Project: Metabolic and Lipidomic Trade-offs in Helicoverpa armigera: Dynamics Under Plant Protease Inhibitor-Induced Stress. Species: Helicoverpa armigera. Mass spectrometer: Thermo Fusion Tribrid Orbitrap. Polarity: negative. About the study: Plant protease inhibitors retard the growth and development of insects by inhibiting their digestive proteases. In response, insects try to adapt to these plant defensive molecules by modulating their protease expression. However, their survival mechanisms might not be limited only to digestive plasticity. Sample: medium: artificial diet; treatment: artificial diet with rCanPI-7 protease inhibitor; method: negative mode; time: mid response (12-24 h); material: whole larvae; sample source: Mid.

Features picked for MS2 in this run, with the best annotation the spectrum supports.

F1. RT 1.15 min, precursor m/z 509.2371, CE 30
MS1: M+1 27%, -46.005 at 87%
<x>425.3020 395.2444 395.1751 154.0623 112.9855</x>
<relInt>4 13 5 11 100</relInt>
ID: The ion is C24H38NaO10-. This ion alone may not settle the call. Confidence 0.98.
Assigned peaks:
  395.2444 = C22H35O6-
  112.9855 = C2H2NaO4-

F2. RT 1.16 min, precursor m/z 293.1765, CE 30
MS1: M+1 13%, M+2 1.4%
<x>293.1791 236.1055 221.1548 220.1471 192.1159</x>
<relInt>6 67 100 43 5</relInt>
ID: The ion is C17H25O4-. Confidence 1.00.
Assigned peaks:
  293.1791 = precursor
  236.1055 = C13H16O4-•
  221.1548 = C14H21O2- (C3H4O2 lost)
  220.1471 = C14H20O2-•

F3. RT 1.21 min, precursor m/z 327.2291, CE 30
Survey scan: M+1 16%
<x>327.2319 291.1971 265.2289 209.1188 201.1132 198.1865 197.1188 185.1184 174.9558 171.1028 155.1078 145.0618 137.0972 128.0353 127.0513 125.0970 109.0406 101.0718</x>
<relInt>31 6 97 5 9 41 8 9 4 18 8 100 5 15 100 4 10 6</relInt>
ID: [M-H]- of C17H32N2O4: 5-amino-2-(dodecanoylamino)-5-oxopentanoic acid, CCCCCCCCCCCC(=O)NC(CCC(N)=O)C(=O)O, or an isomer much like it. Class: Carboxylic acids and derivatives. Confidence 0.90.
Ranked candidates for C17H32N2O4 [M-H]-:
  43% 5-amino-2-(dodecanoylamino)-5-oxopentanoic acid, CCCCCCCCCCCC(=O)NC(CCC(N)=O)C(=O)O
  57% other
Assigned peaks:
  327.2319 = precursor
  265.2289 = C16H29N2O- (CH2O3 lost)
  209.1188 = C12H17O3-
  201.1132 = C10H17O4-
  198.1865 = C12H24NO-
  197.1188 = C11H17O3-
  185.1184 = C10H17O3-
  171.1028 = C9H15O3-
  155.1078 = C9H15O2-
  145.0618 = C5H9N2O3-
  137.0972 = C9H13O-
  128.0353 = C5H6NO3-
  127.0513 = C5H7N2O2-
  125.0970 = C8H13O-
  109.0406 = C5H5N2O-
  101.0718 = C4H9N2O-

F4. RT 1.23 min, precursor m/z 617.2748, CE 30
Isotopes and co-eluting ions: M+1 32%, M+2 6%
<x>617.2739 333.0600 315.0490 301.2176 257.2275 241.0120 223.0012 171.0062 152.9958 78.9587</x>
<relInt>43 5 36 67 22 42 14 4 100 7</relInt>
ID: Lipid: LPI 20:5 (C29H47O12P, [M-H]-). The chain is known only by its carbons and double bonds.
Assigned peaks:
  617.2739 = precursor
  315.0490 = C9H16O10P-
  301.2176 = C20H29O2-
  257.2275 = C19H29-
  241.0120 = C6H10O8P-
  223.0012 = C6H8O7P-
  171.0062 = C3H8O6P-
  152.9958 = C3H6O5P-
  78.9587 = O3P-

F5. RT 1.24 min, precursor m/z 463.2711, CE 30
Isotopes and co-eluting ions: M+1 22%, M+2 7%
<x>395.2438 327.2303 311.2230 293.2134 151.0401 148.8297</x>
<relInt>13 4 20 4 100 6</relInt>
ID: The ion is C26H39O7-. Confidence 0.99.
Assigned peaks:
  395.2438 = C22H35O6- (C4H4O lost)
  311.2230 = C18H31O4-
  293.2134 = C18H29O3-
  151.0401 = C8H7O3-

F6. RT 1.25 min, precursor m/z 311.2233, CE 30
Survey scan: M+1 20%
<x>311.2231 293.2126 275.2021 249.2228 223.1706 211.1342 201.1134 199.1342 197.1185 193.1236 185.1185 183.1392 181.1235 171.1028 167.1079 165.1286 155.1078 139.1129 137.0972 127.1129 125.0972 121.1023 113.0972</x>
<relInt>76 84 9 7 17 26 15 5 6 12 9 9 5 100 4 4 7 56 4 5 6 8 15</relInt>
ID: The ion is C18H31O4-. Class: Fatty Acyls. May be an in-source fragment. Confidence 1.00.
Assigned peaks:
  311.2231 = precursor
  293.2126 = C18H29O3- (H2O lost)
  275.2021 = C18H27O2- (2 H2O lost)
  249.2228 = C17H29O- (CH2O3 lost)
  223.1706 = C14H23O2- (C4H8O2 lost)
  211.1342 = C12H19O3-
  201.1134 = C10H17O4-
  199.1342 = C11H19O3-
  197.1185 = C11H17O3-
  193.1236 = C12H17O2-
  185.1185 = C10H17O3-
  183.1392 = C11H19O2-
  181.1235 = C11H17O2-
  171.1028 = C9H15O3-
  167.1079 = C10H15O2-
  165.1286 = C11H17O-
  155.1078 = C9H15O2-
  139.1129 = C9H15O-
  137.0972 = C9H13O-
  127.1129 = C8H15O-
  125.0972 = C8H13O-
  121.1023 = C9H13-
  113.0972 = C7H13O-

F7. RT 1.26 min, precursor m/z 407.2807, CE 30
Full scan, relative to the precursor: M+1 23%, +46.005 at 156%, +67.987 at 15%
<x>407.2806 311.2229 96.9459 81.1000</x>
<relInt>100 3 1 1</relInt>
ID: The ion is C24H39O5-. Confidence 0.93.
Ranked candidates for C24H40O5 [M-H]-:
  30% cholic acid, CC(CCC(=O)O)C1CCC2C3C(O)CC4CC(O)CCC4(C)C3CC(O)C12C
  4% Butaprost, CCCC1(C(O)CC=CC2C(O)CC(=O)C2CCCCCCC(=O)OC)CCC1
  4% Muricholic acid, CC(CCC(=O)O)C1CCC2C3C(O)C(O)C4CC(O)CCC4(C)C3CCC12C
  3% CC(CCC(=O)O)C1CCC2C3C(O)CC4CC(O)CCC4(C)C3C(O)CC12C
  59% other
Assigned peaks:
  407.2806 = precursor
  311.2229 = C18H31O4- (C6H8O lost)

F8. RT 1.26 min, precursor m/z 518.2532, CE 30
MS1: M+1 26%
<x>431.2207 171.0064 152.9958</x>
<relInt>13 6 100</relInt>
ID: Lipid LPS 18:3 (C24H42NO9P, [M-H]-); chains and positions are not fixed. Confidence 0.96.
Assigned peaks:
  431.2207 = C21H36O7P- (C3H5NO2 lost)
  171.0064 = C3H8O6P-
  152.9958 = C3H6O5P-

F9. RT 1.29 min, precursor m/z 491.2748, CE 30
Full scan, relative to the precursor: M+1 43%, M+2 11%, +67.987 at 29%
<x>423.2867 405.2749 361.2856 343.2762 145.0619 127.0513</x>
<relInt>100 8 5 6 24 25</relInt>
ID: Likely formula C23H40N2O5 ([M-H+HCOONa]-, ion C24H40N2NaO7-). Class: Carboxylic acids and derivatives. This ion alone may not settle the call. Confidence 0.92.
Assigned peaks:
  423.2867 = C23H39N2O5- (CHNaO2 lost)
  343.2762 = C22H35N2O-
  145.0619 = C5H9N2O3-
  127.0513 = C5H7N2O2-

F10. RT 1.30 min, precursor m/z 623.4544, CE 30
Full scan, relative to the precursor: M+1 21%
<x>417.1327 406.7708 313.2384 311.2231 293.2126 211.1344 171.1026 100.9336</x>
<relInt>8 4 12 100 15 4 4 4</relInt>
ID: The ion is C36H63O8-. This ion alone may not settle the call. Confidence 0.94.
Assigned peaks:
  313.2384 = C18H33O4-
  311.2231 = C18H31O4-
  293.2126 = C18H29O3-
  211.1344 = C12H19O3-
  171.1026 = C9H15O3-

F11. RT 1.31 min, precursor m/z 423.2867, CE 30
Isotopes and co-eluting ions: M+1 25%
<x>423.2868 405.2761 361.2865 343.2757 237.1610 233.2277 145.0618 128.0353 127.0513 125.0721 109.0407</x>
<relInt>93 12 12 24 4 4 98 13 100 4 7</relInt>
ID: The ion is C23H39N2O5-. Class: Carboxylic acids and derivatives. Confidence 1.00.
Assigned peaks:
  423.2868 = precursor
  405.2761 = C23H37N2O4- (H2O lost)
  361.2865 = C22H37N2O2- (CH2O3 lost)
  343.2757 = C22H35N2O- (CH4O4 lost)
  237.1610 = C13H21N2O2-
  233.2277 = C17H29-
  145.0618 = C5H9N2O3-
  128.0353 = C5H6NO3-
  127.0513 = C5H7N2O2-
  125.0721 = C6H9N2O-
  109.0407 = C5H5N2O-

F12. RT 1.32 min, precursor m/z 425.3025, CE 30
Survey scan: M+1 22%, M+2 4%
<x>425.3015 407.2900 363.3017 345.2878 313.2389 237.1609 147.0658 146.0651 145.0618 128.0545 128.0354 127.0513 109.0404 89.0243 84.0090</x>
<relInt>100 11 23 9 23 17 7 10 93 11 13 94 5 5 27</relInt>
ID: Likely formula C23H42N2O5 ([M-H]-, ion C23H41N2O5-). Class: Carboxylic acids and derivatives. Confidence 0.98.
Ranked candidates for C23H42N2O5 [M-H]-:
  5% CCCCCCCCC1OC1CCCCCCCC(=O)NC(CCC(N)=O)C(=O)O (in silico)
  95% other
Assigned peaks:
  425.3015 = precursor
  407.2900 = C23H39N2O4- (H2O lost)
  363.3017 = C22H39N2O2- (CH2O3 lost)
  313.2389 = C18H33O4-
  237.1609 = C13H21N2O2-
  145.0618 = C5H9N2O3-
  128.0354 = C5H6NO3-
  127.0513 = C5H7N2O2-
  109.0404 = C5H5N2O-
  89.0243 = C3H5O3-
  84.0090 = C3H2NO2-

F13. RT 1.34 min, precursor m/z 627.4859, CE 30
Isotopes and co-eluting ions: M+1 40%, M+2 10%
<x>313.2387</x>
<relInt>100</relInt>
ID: The ion is C36H67O8-. Confidence 0.99.
Assigned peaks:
  313.2387 = C18H33O4-

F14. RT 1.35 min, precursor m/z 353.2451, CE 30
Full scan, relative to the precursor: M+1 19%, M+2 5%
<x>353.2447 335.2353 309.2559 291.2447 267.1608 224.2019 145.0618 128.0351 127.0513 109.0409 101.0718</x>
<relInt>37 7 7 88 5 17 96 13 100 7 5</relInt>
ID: The ion is C19H33N2O4-. Class: Carboxylic acids and derivatives. May be an in-source fragment. Confidence 1.00.
Assigned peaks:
  353.2447 = precursor
  335.2353 = C19H31N2O3- (H2O lost)
  309.2559 = C18H33N2O2- (CO2 lost)
  291.2447 = C18H31N2O- (CH2O3 lost)
  267.1608 = C15H23O4- (C4H10N2 lost)
  224.2019 = C14H26NO-
  145.0618 = C5H9N2O3-
  128.0351 = C5H6NO3-
  127.0513 = C5H7N2O2-
  109.0409 = C5H5N2O-
  101.0718 = C4H9N2O-

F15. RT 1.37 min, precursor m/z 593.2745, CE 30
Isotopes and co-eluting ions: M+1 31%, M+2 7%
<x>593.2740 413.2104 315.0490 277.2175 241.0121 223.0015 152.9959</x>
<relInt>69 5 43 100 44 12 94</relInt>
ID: [M-H]- of LPI 18:3, C27H47O12P (rule-based lipid annotation). Double-bond position and branching are not determined.
Assigned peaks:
  593.2740 = precursor
  413.2104 = C21H34O6P-
  315.0490 = C9H16O10P-
  277.2175 = C18H29O2-
  241.0121 = C6H10O8P-
  223.0015 = C6H8O7P-
  152.9959 = C3H6O5P-

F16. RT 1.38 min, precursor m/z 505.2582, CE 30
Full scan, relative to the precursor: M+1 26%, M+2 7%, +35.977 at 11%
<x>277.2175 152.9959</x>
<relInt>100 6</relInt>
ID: Lipid: LPG 18:3 (C24H43O9P, [M-H]-). The chain is known only by its carbons and double bonds.
Assigned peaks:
  277.2175 = C18H29O2-
  152.9959 = C3H6O5P-

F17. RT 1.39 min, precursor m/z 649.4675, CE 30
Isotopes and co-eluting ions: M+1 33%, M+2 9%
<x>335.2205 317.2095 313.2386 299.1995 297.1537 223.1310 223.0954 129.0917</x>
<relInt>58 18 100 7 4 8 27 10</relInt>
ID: The ion is C36H66NaO8-. This ion alone may not settle the call. Confidence 0.97.
Assigned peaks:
  335.2205 = C18H32NaO4-
  317.2095 = C18H30NaO3-
  313.2386 = C18H33O4-
  299.1995 = C18H28NaO2-
  223.1310 = C11H20NaO3-
  223.0954 = C10H16NaO4-
  129.0917 = C7H13O2-

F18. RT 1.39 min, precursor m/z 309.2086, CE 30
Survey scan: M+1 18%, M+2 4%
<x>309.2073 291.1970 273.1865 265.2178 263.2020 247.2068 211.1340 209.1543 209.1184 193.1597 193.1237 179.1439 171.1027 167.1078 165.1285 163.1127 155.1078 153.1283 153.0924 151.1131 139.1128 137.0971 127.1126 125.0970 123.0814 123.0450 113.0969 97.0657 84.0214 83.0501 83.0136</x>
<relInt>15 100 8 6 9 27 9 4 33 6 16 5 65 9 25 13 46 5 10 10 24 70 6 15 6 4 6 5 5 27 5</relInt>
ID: The ion is C18H29O4-. Confidence 1.00.
Assigned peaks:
  309.2073 = precursor
  291.1970 = C18H27O3- (H2O lost)
  273.1865 = C18H25O2- (2 H2O lost)
  265.2178 = C17H29O2- (CO2 lost)
  263.2020 = C17H27O2- (CH2O2 lost)
  247.2068 = C17H27O- (CH2O3 lost)
  211.1340 = C12H19O3- (C6H10O lost)
  209.1543 = C13H21O2-
  209.1184 = C12H17O3-
  193.1597 = C13H21O-
  193.1237 = C12H17O2-
  179.1439 = C12H19O-
  171.1027 = C9H15O3-
  167.1078 = C10H15O2-
  165.1285 = C11H17O-
  163.1127 = C11H15O-
  155.1078 = C9H15O2-
  153.1283 = C10H17O-
  153.0924 = C9H13O2-
  151.1131 = C10H15O-
  139.1128 = C9H15O-
  137.0971 = C9H13O-
  127.1126 = C8H15O-
  125.0970 = C8H13O-
  123.0814 = C8H11O-
  123.0450 = C7H7O2-
  113.0969 = C7H13O-
  97.0657 = C6H9O-
  83.0501 = C5H7O-
  83.0136 = C4H3O2-
